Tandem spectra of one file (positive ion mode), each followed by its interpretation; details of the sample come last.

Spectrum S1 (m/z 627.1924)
[71.050]=30 C4H7O+
[85.029]=42 C4H5O2+
[129.055]=11 C6H9O3+
[153.018]=100 C7H5O4+
[177.055]=30 C10H9O3+
[181.830]=4
[195.029]=32 C9H7O5+
[219.029]=13 C11H7O5+
[259.805]=3
[263.055]=25 C13H11O6+
[277.071]=8
[281.065]=13 C13H13O7+
[293.255]=4
[299.075]=4
[301.071]=45 C16H13O6+
[319.081]=69 C16H15O7+
[343.081]=4 C18H15O7+
[361.089]=7
[411.110]=5
Interpretation: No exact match. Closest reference: Hesperidin, COc1ccc(C2CC(=O)c3c(O)cc(OC4OC(COC5OC(C)C(O)C(O)C5O)C(O)C(O)C4O)cc3O2)cc1O ([M+H]+ 611.1970), shifted by +15.9949 (+O). Ion C28H35O16+, neutral C28H34O16. Probably an extra oxygen (hydroxylated or oxidized form); the site is not known. Treat the relationship as a lead only. tR 4.4 min.

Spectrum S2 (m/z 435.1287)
[57.034]=3
[69.034]=33 C4H5O+
[71.050]=30 C4H7O+
[75.045]=3
[85.029]=32 C4H5O2+
[129.055]=13 C6H9O3+
[135.044]=3
[153.018]=7 C7H5O4+
[163.039]=11 C9H7O3+
[165.018]=8 C8H5O4+
[183.029]=5 C8H7O5+
[195.029]=79 C9H7O5+
[203.034]=2
[207.029]=3
[219.029]=40 C11H7O5+
[221.044]=4 C11H9O5+
[237.039]=4
[245.044]=40 C13H9O5+
[255.063]=3
[261.039]=3
[263.055]=100 C13H11O6+
[281.066]=12 C13H13O7+
[285.075]=5 C16H13O5+
[289.070]=42 C15H13O6+
[297.073]=3
[301.070]=13 C16H13O6+
[313.069]=8
[331.081]=19 C17H15O7+
[339.087]=10 C19H15O6+
[351.085]=5
[355.081]=27 C19H15O7+
[381.096]=27 C21H17O7+
[399.107]=30 C21H19O8+
[417.116]=3
[435.132]=11 precursor
Interpretation: Ion C21H23O10+, likely [M+H]+ of C21H22O10; structure open. Estimated probability 0.97. tR 4.4 min.

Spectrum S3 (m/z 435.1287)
[69.034]=32 C4H5O+
[71.050]=29 C4H7O+
[85.029]=34 C4H5O2+
[118.063]=4
[129.055]=15 C6H9O3+
[135.044]=5 C8H7O2+
[153.018]=5 C7H5O4+
[163.039]=14 C9H7O3+
[165.018]=5 C8H5O4+
[183.029]=4 C8H7O5+
[195.029]=75 C9H7O5+
[219.029]=45 C11H7O5+
[245.044]=44 C13H9O5+
[261.041]=7
[263.055]=100 C13H11O6+
[281.065]=11 C13H13O7+
[285.075]=11 C16H13O5+
[289.070]=58 C15H13O6+
[301.070]=11 C16H13O6+
[313.071]=11 C17H13O6+
[331.078]=22
[339.085]=12
[355.082]=32 C19H15O7+
[363.085]=5
[372.830]=4
[381.096]=36 C21H17O7+
[399.107]=34 C21H19O8+
[405.484]=5
[423.994]=5
[435.129]=14 precursor
Interpretation: Ion C21H23O10+, likely [M+H]+ of C21H22O10; structure open. Estimated probability 0.97. tR 4.4 min.

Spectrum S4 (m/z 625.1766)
[85.029]=4 C4H5O2+
[301.070]=14
[317.028]=6 C15H9O8+
[317.065]=100 C16H13O7+
[479.119]=13 C22H23O12+
[598.625]=3
Interpretation: Ion formula C28H33O16+; adduct and structure open. Estimated probability 1.00. tR 4.4 min.

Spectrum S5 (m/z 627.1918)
[57.034]=4 C3H5O+
[71.050]=30 C4H7O+
[85.029]=41 C4H5O2+
[129.055]=19 C6H9O3+
[147.065]=3
[151.039]=6 C8H7O3+
[153.018]=100 C7H5O4+
[193.050]=7 C10H9O4+
[195.029]=30 C9H7O5+
[215.070]=2
[219.029]=13 C11H7O5+
[261.040]=4 C13H9O6+
[263.055]=23 C13H11O6+
[279.050]=3 C13H11O7+
[281.065]=11
[297.060]=9 C13H13O8+
[301.039]=3
[301.070]=72 C16H13O6+
[313.070]=4
[318.070]=3
[319.081]=66 C16H15O7+
[331.081]=4 C17H15O7+
[343.081]=7 C18H15O7+
[361.091]=8 C18H17O8+
[385.091]=3
[393.099]=3
[411.105]=4
[429.118]=4
[522.364]=2
Interpretation: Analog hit: Hesperidin | COc1ccc(C2CC(=O)c3c(O)cc(OC4OC(COC5OC(C)C(O)C(O)C5O)C(O)C(O)C4O)cc3O2)cc1O | [M+H]+ | delta +15.9949 | +O. So [M+H]+ of C28H34O16. Treat the relationship as a lead only. tR 4.5 min.

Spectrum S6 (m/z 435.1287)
[54.903]=4
[69.034]=35 C4H5O+
[71.050]=30 C4H7O+
[85.029]=32 C4H5O2+
[129.055]=14 C6H9O3+
[153.018]=7 C7H5O4+
[163.039]=14 C9H7O3+
[187.789]=4
[195.029]=72 C9H7O5+
[219.029]=33 C11H7O5+
[237.039]=5 C11H9O6+
[245.044]=39 C13H9O5+
[251.109]=5
[251.845]=5
[261.038]=5
[263.055]=100 C13H11O6+
[263.081]=8
[265.204]=5
[273.112]=31 C16H17O4+
[281.066]=11 C13H13O7+
[285.065]=6
[289.070]=56 C15H13O6+
[301.070]=15 C16H13O6+
[313.070]=17 C17H13O6+
[314.072]=6
[315.075]=15
[331.081]=18 C17H15O7+
[339.081]=9
[355.080]=31
[381.096]=25 C21H17O7+
[399.106]=49
[417.114]=13
[423.983]=6
Interpretation: Ion C21H23O10+, likely [M+H]+ of C21H22O10; structure open. Estimated probability 0.96. tR 4.5 min.

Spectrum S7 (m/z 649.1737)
[215.032]=7 C10H8NaO4+
[323.051]=1
[331.100]=11 C12H20NaO9+
[341.063]=27 C16H14NaO7+
[457.131]=67 C18H26NaO12+
[483.112]=7
[631.164]=10 C28H32NaO15+
[649.174]=100 precursor
Interpretation: Ion C28H34NaO16+, likely [M+Na]+ of C28H34O16; structure open. Estimated probability 0.99. tR 4.5 min.

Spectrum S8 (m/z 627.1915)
[57.034]=2
[71.050]=20 C4H7O+
[85.029]=25 C4H5O2+
[125.060]=3
[127.039]=14 C6H7O3+
[129.055]=9 C6H9O3+
[151.039]=98 C8H7O3+
[153.018]=58 C7H5O4+
[177.018]=2
[193.050]=62 C10H9O4+
[195.029]=14 C9H7O5+
[211.059]=3
[219.029]=6 C11H7O5+
[219.064]=4 C12H11O4+
[237.076]=3
[245.044]=2
[263.054]=11 C13H11O6+
[281.065]=9 C13H13O7+
[299.076]=2
[301.071]=91 C16H13O6+
[313.070]=4
[318.068]=2
[319.081]=100 C16H15O7+
[325.070]=4
[343.081]=12 C18H15O7+
[385.091]=2
[411.108]=7
[429.116]=4
[447.129]=9 C22H23O10+
[463.122]=13 C22H23O11+
[481.135]=3
Interpretation: Ion C28H35O16+, likely [M+H]+ of C28H34O16; structure open. Estimated probability 0.99. tR 4.6 min.

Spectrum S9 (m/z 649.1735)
[175.001]=1
[215.031]=7 C10H8NaO4+
[323.053]=1
[331.100]=10 C12H20NaO9+
[341.063]=29 C16H14NaO7+
[457.132]=58 C18H26NaO12+
[483.111]=6 C19H24NaO13+
[631.164]=9 C28H32NaO15+
[649.174]=100 precursor
Interpretation: Ion C28H34NaO16+, likely [M+Na]+ of C28H34O16; structure open. Likely class: Flavonoids. Estimated probability 0.99. tR 4.6 min.

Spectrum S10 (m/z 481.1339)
[125.060]=4
[127.039]=14 C6H7O3+
[151.039]=100 C8H7O3+
[153.018]=69 C7H5O4+
[193.050]=50 C10H9O4+
[195.029]=8 C9H7O5+
[301.070]=4
[319.081]=36 C16H15O7+
Interpretation: Ion formula C22H25O12+; adduct and structure open. Likely class: Flavonoids. Estimated probability 1.00. tR 4.6 min.

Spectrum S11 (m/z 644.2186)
[127.039]=4
[129.055]=7 C6H9O3+
[151.039]=24 C8H7O3+
[153.018]=21 C7H5O4+
[193.049]=20 C10H9O4+
[195.029]=5 C9H7O5+
[301.071]=94 C16H13O6+
[319.081]=100 C16H15O7+
[343.082]=3
[447.127]=6
[463.124]=70 C22H23O11+
[481.132]=8
[609.182]=6 C28H33O15+
Interpretation: Ion C28H38NO16+, likely [M+NH4]+ of C28H34O16; structure open. Estimated probability 0.99. tR 4.6 min.

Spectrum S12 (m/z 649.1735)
[215.032]=6 C10H8NaO4+
[331.100]=11 C12H20NaO9+
[341.063]=27 C16H14NaO7+
[457.132]=64 C18H26NaO12+
[483.111]=8 C19H24NaO13+
[631.163]=8 C28H32NaO15+
[649.174]=100 precursor
Interpretation: Ion C28H34NaO16+, likely [M+Na]+ of C28H34O16; structure open. Estimated probability 0.99. tR 4.6 min.

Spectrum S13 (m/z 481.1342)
[125.060]=5 C7H9O2+
[127.039]=15 C6H7O3+
[151.039]=100 C8H7O3+
[153.018]=72 C7H5O4+
[193.050]=53 C10H9O4+
[195.029]=8 C9H7O5+
[301.071]=2
[319.081]=45 C16H15O7+
Interpretation: Ion formula C22H25O12+; adduct and structure open. Likely class: Flavonoids. Estimated probability 1.00. tR 4.6 min.

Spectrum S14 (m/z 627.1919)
[57.034]=2
[71.050]=16 C4H7O+
[85.029]=25 C4H5O2+
[125.060]=3
[127.040]=7 C6H7O3+
[129.055]=9 C6H9O3+
[151.039]=74 C8H7O3+
[153.018]=48 C7H5O4+
[193.050]=50 C10H9O4+
[195.029]=9 C9H7O5+
[219.029]=4 C11H7O5+
[219.067]=3
[263.054]=8
[281.065]=8 C13H13O7+
[301.070]=73 C16H13O6+
[313.070]=2
[317.065]=4
[318.070]=5
[319.081]=100 C16H15O7+
[343.083]=7
[361.094]=2
[385.093]=3
[411.109]=5
[447.128]=8 C22H23O10+
[463.124]=14 C22H23O11+
Interpretation: Ion C28H35O16+, likely [M+H]+ of C28H34O16; structure open. Estimated probability 0.99. tR 4.6 min.

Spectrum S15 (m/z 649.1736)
[215.031]=5 C10H8NaO4+
[331.100]=9 C12H20NaO9+
[341.063]=30 C16H14NaO7+
[391.848]=1
[457.132]=55 C18H26NaO12+
[483.111]=6 C19H24NaO13+
[503.115]=2
[631.162]=10 C28H32NaO15+
[649.174]=100 precursor
Interpretation: Ion C28H34NaO16+, likely [M+Na]+ of C28H34O16; structure open. Estimated probability 0.99. tR 4.6 min.

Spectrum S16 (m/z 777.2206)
[149.981]=2
[193.835]=3
[323.052]=11 C16H12NaO6+
[331.100]=11 C12H20NaO9+
[472.380]=3
[477.159]=35 C18H30NaO13+
[631.165]=8 C28H32NaO15+
[777.221]=100 precursor
Interpretation: Ion C34H42NaO19+, likely [M+Na]+ of C34H42O19; structure open. Estimated probability 0.96. tR 4.6 min.
Ranked candidates for C34H42O19 [M+Na]+: 5% COc1cc(O)c2c(=O)c(OC3OC(COC4OC(C)C(OC5OC(C)C(O)C(O)C5O)C(O)C4O)C(O)C(O)C3O)c(-c3ccc(O)cc3)oc2c1; 4% Kaempferol 4'-methyl ether 3-(4Rha-rhamnosylrutinoside), COc1ccc(-c2oc3cc(O)cc(O)c3c(=O)c2OC2OC(COC3OC(C)C(OC4OC(C)C(O)C(O)C4O)C(O)C3O)C(O)C(O)C2O)cc1; 4% COc1cc(O)c2c(=O)c(O)c(-c3ccc(OC4OC(COC5OC(C)C(O)C(OC6OC(C)C(O)C(O)C6O)C5O)C(O)C(O)C4O)cc3)oc2c1; 87% not listed

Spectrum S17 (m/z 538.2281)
[128.071]=100 C6H10NO2+
[147.044]=15 C9H7O2+
[188.091]=3
[296.113]=6 C14H18NO6+
[314.123]=8 C14H20NO7+
[332.134]=5 C14H22NO8+
[392.191]=7 C17H30NO9+
[478.172]=7 C23H28NO10+
[538.228]=12 precursor
Interpretation: Tentative composition C26H36NO11+. Estimated probability 0.77. tR 4.6 min.

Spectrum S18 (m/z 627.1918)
[71.050]=17 C4H7O+
[85.029]=20 C4H5O2+
[127.039]=5 C6H7O3+
[129.055]=10 C6H9O3+
[151.039]=45 C8H7O3+
[153.018]=31 C7H5O4+
[169.014]=4
[177.040]=2
[177.055]=4 C10H9O3+
[193.050]=28 C10H9O4+
[195.029]=7 C9H7O5+
[219.027]=3
[249.302]=3
[263.055]=4 C13H11O6+
[281.066]=5 C13H13O7+
[301.070]=43 C16H13O6+
[303.083]=6
[319.081]=100 C16H15O7+
[343.083]=4 C18H15O7+
[447.128]=3
[463.121]=7
Interpretation: Ion C28H35O16+, likely [M+H]+ of C28H34O16; structure open. Estimated probability 0.99. tR 4.6 min.

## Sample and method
Source: Citrus hystrix
MS platform: Orbitrap Fusion
Setting: botanical garden, adult live plants
Material: leaf
Study: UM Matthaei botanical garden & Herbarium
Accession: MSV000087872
